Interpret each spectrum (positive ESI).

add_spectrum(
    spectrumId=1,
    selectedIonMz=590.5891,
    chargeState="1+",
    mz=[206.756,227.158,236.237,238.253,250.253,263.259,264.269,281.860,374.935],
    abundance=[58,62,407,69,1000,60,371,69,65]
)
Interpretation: ceramide; Cer 39:1;O2; C39H77NO3; [M+H-H2O]+.
Annotated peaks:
- 236.237 C16H30N+
- 238.253 C16H32N+
- 250.253 C17H32N+
- 264.269 C18H34N+

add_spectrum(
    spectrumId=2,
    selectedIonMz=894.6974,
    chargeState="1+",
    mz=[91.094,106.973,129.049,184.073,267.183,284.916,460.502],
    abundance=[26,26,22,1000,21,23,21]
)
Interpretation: Fragments are those of a phosphatidylcholine. Mass fits PC 44:4, C52H96NO8P, as [M+H]+. Only the total of carbons and double bonds is known.
Annotated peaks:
- 184.073 C5H15NO4P+

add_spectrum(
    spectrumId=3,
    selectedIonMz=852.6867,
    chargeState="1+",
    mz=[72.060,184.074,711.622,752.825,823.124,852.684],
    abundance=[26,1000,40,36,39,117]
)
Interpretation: ether phosphatidylcholine; PC O-42:4; C50H94NO7P; [M+H]+. Only the total of carbons and double bonds is known.
Annotated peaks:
- 184.074 C5H15NO4P+
- 852.684 precursor

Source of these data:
Organism or sample type: Homo sapiens
MS platform: Thermo Q Exactive Orbitrap
Method: positive polarity, reversed-phase C18
Material: LNCaP AI cells
Extract: butanol-methanol (1:1)
Strain: LNCaP AI
Sample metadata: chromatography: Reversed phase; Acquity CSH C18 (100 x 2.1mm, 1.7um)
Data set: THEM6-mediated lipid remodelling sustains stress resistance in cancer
